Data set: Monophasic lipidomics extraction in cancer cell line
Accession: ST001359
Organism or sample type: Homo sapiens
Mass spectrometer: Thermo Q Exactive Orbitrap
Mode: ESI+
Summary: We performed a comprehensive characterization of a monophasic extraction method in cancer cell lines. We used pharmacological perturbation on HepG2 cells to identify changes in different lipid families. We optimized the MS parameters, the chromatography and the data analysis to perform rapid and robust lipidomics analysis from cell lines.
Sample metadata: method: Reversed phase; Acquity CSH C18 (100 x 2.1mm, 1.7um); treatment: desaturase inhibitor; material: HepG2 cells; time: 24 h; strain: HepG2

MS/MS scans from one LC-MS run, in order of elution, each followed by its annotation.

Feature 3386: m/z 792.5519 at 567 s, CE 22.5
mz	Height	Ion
120.9661	244
164.0083	999	C2H8NNaO4P+
184.0736	139
607.5687	102
629.5530	237	C41H73O4+ (loss of C2H7NNaO4P)
651.5320	918	C41H72NaO4+ (loss of C2H8NO4P)
749.5062	385	C41H75NaO8P+ (loss of C2H5N)
792.5496	565	C43H80NNaO8P+ precursor
Interpretation: The ion is C43H80NNaO8P+. Likely class: Glycerophospholipids.

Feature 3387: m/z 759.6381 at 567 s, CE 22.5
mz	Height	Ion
184.0732	999	C5H15NO4P+
618.5536	212
Interpretation: SM 38:1;O2, C43H87N2O6P, [M+H]+; sphingomyelin by its class-specific fragments.

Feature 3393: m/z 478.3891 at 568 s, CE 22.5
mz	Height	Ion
88.1121	999	C5H14N+
Interpretation: The ion is C29H52NO4+.

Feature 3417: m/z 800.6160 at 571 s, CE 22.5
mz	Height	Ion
184.0733	999	C5H15NO4P+
800.6186	52	C45H87NO8P+ precursor
Interpretation: C45H87NO8P+; most likely C45H86NO8P as [M+H]+. No structure assigned.

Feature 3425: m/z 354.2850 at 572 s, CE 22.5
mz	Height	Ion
59.0494	64	C3H7O+
87.0439	52	C4H7O2+
103.0753	999	C5H11O2+
119.0705	48	C5H11O3+
163.1325	43	C8H19O3+ (loss of C9H21NO3)
175.1332	76	C9H19O3+ (loss of C8H21NO3)
Interpretation: C17H40NO6+; most likely C17H36O6 as [M+NH4]+. No structure assigned. Likely class: Organooxygen compounds.
Structure candidates for C17H36O6 [M+NH4]+, most likely first: CCCCOCCOCCOCOCCOCCOCCCC (24%); none of these (76%)

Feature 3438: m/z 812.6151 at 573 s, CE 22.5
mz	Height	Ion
184.0733	999	C5H15NO4P+
812.6147	64	C46H87NO8P+ precursor
Interpretation: C46H87NO8P+; most likely C46H86NO8P as [M+H]+. No structure assigned. Likely class: Glycerophospholipids.

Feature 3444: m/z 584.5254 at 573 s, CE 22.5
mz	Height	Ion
285.2424	439	C17H33O3+
339.2893	400	C21H39O3+
549.4877	999	C35H65O4+ (loss of H2O + NH3)
Interpretation: Head-group and chain ions give diacylglycerol: DG 14:0_18:1, C35H66O5, [M+NH4]+.

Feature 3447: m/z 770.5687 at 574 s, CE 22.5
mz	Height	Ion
69.9506	44
95.0856	41	C7H11+
341.3050	260	C21H41O3+
629.5502	999	C41H73O4+ (loss of C2H8NO4P)
Interpretation: Level 3: PE 38:3 | C43H80NO8P | [M+H]+. Sum composition; the individual chains are not resolved.

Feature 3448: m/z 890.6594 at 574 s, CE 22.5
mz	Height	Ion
184.0732	999	C5H15NO4P+
Interpretation: [M+H]+ of PC 44:6, C52H92NO8P (rule-based lipid annotation).

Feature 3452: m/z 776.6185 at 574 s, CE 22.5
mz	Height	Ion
184.0733	999	C5H15NO4P+
Interpretation: phosphatidylcholine; PC 35:0; C43H86NO8P; [M+H]+.

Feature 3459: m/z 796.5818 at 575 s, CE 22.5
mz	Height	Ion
184.0733	699	C5H15NO4P+
655.5654	999	C43H75O4+ (loss of C2H8NO4P)
Interpretation: The ion is C45H83NO8P+.

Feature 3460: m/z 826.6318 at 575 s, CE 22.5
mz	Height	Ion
86.0965	94	C5H12N+
162.9556	258
184.0732	999	C5H15NO4P+
767.4963	224
Interpretation: The ion is C47H89NO8P+.

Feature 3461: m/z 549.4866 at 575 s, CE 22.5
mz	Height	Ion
57.0702	44	C4H9+
69.0701	91	C5H9+
81.0698	113	C6H9+
83.0856	84	C6H11+
95.0855	168	C7H11+
97.1012	111	C7H13+
109.1013	102	C8H13+
123.1168	44	C9H15+
211.2065	89	C14H27O+
549.4874	999	C35H65O4+ precursor
Interpretation: C35H65O4+; most likely C35H66O5 as [M+H-H2O]+. No structure assigned.

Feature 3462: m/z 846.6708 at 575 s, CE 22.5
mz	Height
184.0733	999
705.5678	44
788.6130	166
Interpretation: Not annotated.

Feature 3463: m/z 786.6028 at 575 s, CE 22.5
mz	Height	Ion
184.0733	999	C5H15NO4P+
185.0769	88
Interpretation: The ion is C44H85NO8P+.

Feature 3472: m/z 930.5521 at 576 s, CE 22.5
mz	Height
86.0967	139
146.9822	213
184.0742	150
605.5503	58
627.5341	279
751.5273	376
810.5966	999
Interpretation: No annotation.

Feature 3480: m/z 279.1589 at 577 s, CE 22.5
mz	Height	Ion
149.0233	999	C8H5O3+ (loss of C8H18O)
Interpretation: The ion is C16H23O4+.
Structure candidates for C16H22O4 [M+H]+, most likely first: Dibutyl phthalate, CCCCOC(=O)c1ccccc1C(=O)OCCCC (44%); Diisobutyl phthalate, CC(C)COC(=O)c1ccccc1C(=O)OCC(C)C (7%); Butyl isobutyl phthalate, CCCCOC(=O)c1ccccc1C(=O)OCC(C)C (5%); Octyl hydrogen phthalate, CCCCCCCCOC(=O)c1ccccc1C(=O)O (4%); none of these (40%)

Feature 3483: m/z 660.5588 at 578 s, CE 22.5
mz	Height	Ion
81.0698	85	C6H9+
95.0856	130	C7H11+
133.1014	79	C10H13+
203.1811	81
264.2136	74
287.2366	136	C20H31O+
313.2743	324	C19H37O3+
339.2892	999	C21H39O3+
387.2882	139	C25H39O3+
625.5182	440	C41H69O4+ (loss of H2O + NH3)
Interpretation: Fragments are those of a diacylglycerol. Mass fits DG 38:5, C41H70O5, as [M+NH4]+. Only the total of carbons and double bonds is known.

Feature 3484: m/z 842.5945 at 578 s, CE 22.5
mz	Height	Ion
152.8854	83
182.0326	90
302.7588	84
335.0899	92
357.9605	110
369.3366	122	C23H45O3+
403.0638	101
561.5145	98
657.5815	999	C43H77O4+ (loss of C3H8NO6P)
Interpretation: Fragments are those of a phosphatidylserine. Mass fits PS 40:3, C46H84NO10P, as [M+H]+.

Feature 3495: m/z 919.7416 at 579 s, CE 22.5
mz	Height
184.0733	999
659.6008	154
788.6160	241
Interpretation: No annotation.
